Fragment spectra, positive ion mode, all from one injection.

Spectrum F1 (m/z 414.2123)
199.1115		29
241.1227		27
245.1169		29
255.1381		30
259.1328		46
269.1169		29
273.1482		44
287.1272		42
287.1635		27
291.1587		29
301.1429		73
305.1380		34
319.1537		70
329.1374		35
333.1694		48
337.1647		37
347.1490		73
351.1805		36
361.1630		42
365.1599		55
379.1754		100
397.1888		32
C20H32NO8+; most likely C20H28O8 as [M+NH4]+. No structure assigned. Retention 7.3 min.
Peak assignments: 199.1115 = C14H15O+; 255.1381 = C17H19O2+; 269.1169 = C17H17O3+; 273.1482 = C17H21O3+; 287.1272 = C17H19O4+; 287.1635 = C18H23O3+; 291.1587 = C17H23O4+; 301.1429 = C18H21O4+; 305.1380 = C17H21O5+; 319.1537 = C18H23O5+; 329.1374 = C19H21O5+; 333.1694 = C19H25O5+; 337.1647 = C18H25O6+; 347.1490 = C19H23O6+; 351.1805 = C19H27O6+; 365.1599 = C19H25O7+; 379.1754 = C20H27O7+

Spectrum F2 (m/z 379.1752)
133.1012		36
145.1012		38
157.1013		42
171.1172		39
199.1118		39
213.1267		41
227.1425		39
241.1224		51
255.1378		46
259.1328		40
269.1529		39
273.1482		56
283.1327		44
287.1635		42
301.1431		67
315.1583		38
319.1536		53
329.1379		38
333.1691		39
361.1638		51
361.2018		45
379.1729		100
Composition C20H27O7+; not identified further. Co-elutes with F1, which gives this ion as a fragment: possibly formed in the source. Retention 7.3 min.
Peak assignments: 133.1012 = C10H13+; 145.1012 = C11H13+; 157.1013 = C12H13+; 171.1172 = C13H15+; 199.1118 = C14H15O+; 213.1267 = C15H17O+; 227.1425 = C16H19O+; 241.1224 = C16H17O2+; 255.1378 = C17H19O2+; 259.1328 = C16H19O3+; 269.1529 = C18H21O2+; 273.1482 = C17H21O3+; 283.1327 = C18H19O3+; 287.1635 = C18H23O3+; 301.1431 = C18H21O4+; 315.1583 = C19H23O4+; 319.1536 = C18H23O5+; 329.1379 = C19H21O5+; 333.1691 = C19H25O5+; 361.1638 = C20H25O6+; 379.1729 = C20H27O7+ (precursor)

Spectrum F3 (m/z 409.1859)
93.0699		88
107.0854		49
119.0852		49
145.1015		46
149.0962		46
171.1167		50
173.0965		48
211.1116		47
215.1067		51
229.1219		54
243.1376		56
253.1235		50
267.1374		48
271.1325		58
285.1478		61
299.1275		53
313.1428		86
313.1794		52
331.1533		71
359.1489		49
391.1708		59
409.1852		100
Composition C21H29O8+; not identified further. Retention 7.3 min.
Peak assignments: 93.0699 = C7H9+; 107.0854 = C8H11+; 119.0852 = C9H11+; 145.1015 = C11H13+; 149.0962 = C10H13O+; 171.1167 = C13H15+; 173.0965 = C12H13O+; 211.1116 = C15H15O+; 215.1067 = C14H15O2+; 229.1219 = C15H17O2+; 243.1376 = C16H19O2+; 267.1374 = C18H19O2+; 271.1325 = C17H19O3+; 285.1478 = C18H21O3+; 299.1275 = C18H19O4+; 313.1428 = C19H21O4+; 313.1794 = C20H25O3+; 331.1533 = C19H23O5+; 359.1489 = C20H23O6+; 409.1852 = C21H29O8+ (precursor)

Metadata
Source given for the study: environmental samples
Instrument: Q Exactive
Study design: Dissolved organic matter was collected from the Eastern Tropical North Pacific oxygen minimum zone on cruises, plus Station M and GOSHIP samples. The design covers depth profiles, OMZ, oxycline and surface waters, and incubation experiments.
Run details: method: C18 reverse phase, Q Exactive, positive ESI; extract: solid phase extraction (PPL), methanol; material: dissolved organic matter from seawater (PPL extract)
Dataset: Lab ETNP 2017 and 2018
MassIVE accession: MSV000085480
